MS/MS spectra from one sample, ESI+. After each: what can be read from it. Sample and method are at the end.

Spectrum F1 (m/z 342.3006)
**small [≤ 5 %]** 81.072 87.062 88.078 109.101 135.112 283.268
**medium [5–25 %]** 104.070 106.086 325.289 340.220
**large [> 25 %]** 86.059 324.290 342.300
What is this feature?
C20H40NO3+; most likely C20H39NO3 as [M+H]+. No structure assigned. (p = 0.90). Observed at 410 s.
Assigned peaks: 342.300: C20H40NO3+ precursor; 324.290: C20H38NO2+ (loss of H2O); 106.086: C4H12NO2+; 104.070: C4H10NO2+; 86.059: C4H8NO+

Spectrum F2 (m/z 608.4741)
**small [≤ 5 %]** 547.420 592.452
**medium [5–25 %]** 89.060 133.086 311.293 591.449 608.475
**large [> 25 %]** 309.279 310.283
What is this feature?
C32H66NO9+; most likely C32H62O9 as [M+NH4]+. No structure assigned. (p = 0.95). Observed at 450 s.
Assigned peaks: 608.475: C32H66NO9+ precursor; 311.293: C20H39O2+; 309.279: C20H37O2+
Structure candidates for C32H62O9 [M+NH4]+, most likely first: CCCCCCCCC=CCCCCCCCC(=O)OCCOCCOCCOCCOCCOCCOCCO (in silico), p=17%; something else, p=83%

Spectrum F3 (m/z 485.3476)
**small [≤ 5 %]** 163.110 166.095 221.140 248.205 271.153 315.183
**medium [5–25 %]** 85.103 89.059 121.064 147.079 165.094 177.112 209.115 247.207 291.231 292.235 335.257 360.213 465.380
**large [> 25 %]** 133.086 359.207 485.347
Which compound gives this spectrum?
C27H49O7+; most likely C27H48O7 as [M+H]+. No structure assigned. (p = 0.93). Observed at 376 s.
Assigned peaks: 485.347: C27H49O7+ precursor; 359.207: C18H31O7+; 335.257: C21H35O3+; 291.231: C19H31O2+; 271.153: C14H23O5+; 121.064: C8H9O+
Structure candidates for C27H48O7 [M+H]+, most likely first: CCCCCCC(C)(C)c1ccc(OCCOCCOCCOCCOCCOCCO)cc1, p=26%; CCCCCCCCCc1ccc(OCCOCCOCCOCCOCCOCCO)cc1, p=5%; something else, p=69%

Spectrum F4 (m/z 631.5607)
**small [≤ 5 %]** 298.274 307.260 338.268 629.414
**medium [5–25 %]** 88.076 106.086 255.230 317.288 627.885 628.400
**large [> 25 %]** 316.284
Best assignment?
Ion formula C36H75N2O6+; adduct and structure open. (p = 0.95). Observed at 345 s.
Assigned peaks: 316.284: C18H38NO3+; 255.230: C16H31O2+; 106.086: C4H12NO2+; 88.076: C4H10NO+

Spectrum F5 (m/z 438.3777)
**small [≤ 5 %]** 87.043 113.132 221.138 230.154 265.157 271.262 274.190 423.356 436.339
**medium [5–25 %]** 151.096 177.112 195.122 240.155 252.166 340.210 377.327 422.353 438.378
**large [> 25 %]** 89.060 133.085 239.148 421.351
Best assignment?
C23H52NO6+; most likely C23H48O6 as [M+NH4]+. No structure assigned. Class: Organooxygen compounds. (p = 0.94). Observed at 399 s.
Assigned peaks: 438.378: C23H52NO6+ precursor; 421.351: C23H49O6+ (loss of NH3); 239.148: C10H23O6+; 195.122: C8H19O5+; 151.096: C6H15O4+; 113.132: C8H17+
Structure candidates for C23H48O6 [M+NH4]+, most likely first: 2-[2-[2-[2-(2-tridecoxyethoxy)ethoxy]ethoxy]ethoxy]ethanol, CCCCCCCCCCCCCOCCOCCOCCOCCOCCO, p=30%; something else, p=70%

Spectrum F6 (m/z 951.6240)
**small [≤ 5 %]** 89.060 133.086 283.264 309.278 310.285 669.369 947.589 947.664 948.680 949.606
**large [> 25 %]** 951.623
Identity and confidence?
No confident match or formula. Observed at 424 s.

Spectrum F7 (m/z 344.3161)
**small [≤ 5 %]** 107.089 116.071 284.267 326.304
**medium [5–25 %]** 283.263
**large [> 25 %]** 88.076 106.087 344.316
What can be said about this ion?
Ion formula C20H42NO3+; adduct and structure open. (p = 1.00). Observed at 385 s.
Assigned peaks: 344.316: C20H42NO3+ precursor; 326.304: C20H40NO2+ (loss of H2O); 283.263: C18H35O2+ (loss of C2H7NO); 116.071: C5H10NO2+; 106.087: C4H12NO2+; 88.076: C4H10NO+

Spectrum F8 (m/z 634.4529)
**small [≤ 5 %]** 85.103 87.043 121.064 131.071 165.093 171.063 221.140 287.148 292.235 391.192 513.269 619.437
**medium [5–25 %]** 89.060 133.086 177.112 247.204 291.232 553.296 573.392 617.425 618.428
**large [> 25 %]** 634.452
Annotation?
Nonoxynol-9, CCCCCCCCCc1ccc(OCCOCCOCCOCCOCCOCCOCCOCCOCCO)cc1 or a close isomer (C33H60O10, [M+NH4]+). (p = 0.95). Observed at 373 s.
Assigned peaks: 634.452: C33H64NO10+ precursor; 617.425: C33H61O10+ (loss of NH3); 291.232: C19H31O2+; 287.148: C14H23O6+; 247.204: C17H27O+; 221.140: C13H19NO2+•; 177.112: C8H17O4+; 133.086: C6H13O3+; 131.071: C6H11O3+; 121.064: C8H9O+; 89.060: C4H9O2+; 87.043: C4H7O2+
Structure candidates for C33H60O10 [M+NH4]+, most likely first: Nonoxynol-9, CCCCCCCCCc1ccc(OCCOCCOCCOCCOCCOCCOCCOCCOCCO)cc1, p=28%; CCCCCCC(C)(C)c1ccc(OCCOCCOCCOCCOCCOCCOCCOCCOCCO)cc1, p=7%; CCC(C)CC(C)(CC)c1ccc(OCCOCCOCCOCCOCCOCCOCCOCCOCCO)cc1, p=3%; something else, p=62%

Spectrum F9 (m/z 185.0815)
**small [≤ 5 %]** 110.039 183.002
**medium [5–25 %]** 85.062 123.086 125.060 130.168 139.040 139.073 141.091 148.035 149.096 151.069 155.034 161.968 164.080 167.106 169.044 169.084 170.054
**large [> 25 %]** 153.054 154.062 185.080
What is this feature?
Ion formula C9H13O4+; adduct and structure open. May be an in-source fragment. (p = 0.97). Observed at 106 s.
Assigned peaks: 185.080: C9H13O4+ precursor; 155.034: C7H7O4+ (loss of C2H6); 154.062: C8H10O3+•; 153.054: C8H9O3+ (loss of CH4O); 141.091: C8H13O2+ (loss of CO2); 139.040: C7H7O3+ (loss of C2H6O); 125.060: C7H9O2+ (loss of C2H4O2)

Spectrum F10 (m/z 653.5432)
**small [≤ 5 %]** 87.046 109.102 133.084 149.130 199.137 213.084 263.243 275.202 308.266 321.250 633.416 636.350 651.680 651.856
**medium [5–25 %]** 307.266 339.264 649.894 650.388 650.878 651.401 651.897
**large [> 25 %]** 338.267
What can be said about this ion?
Ion formula C36H74N2NaO6+; adduct and structure open. Another ion of the same compound would help confirm this. (p = 0.94). Observed at 346 s.
Assigned peaks: 339.264: C19H35N2O3+; 213.084: C7H14N2NaO4+
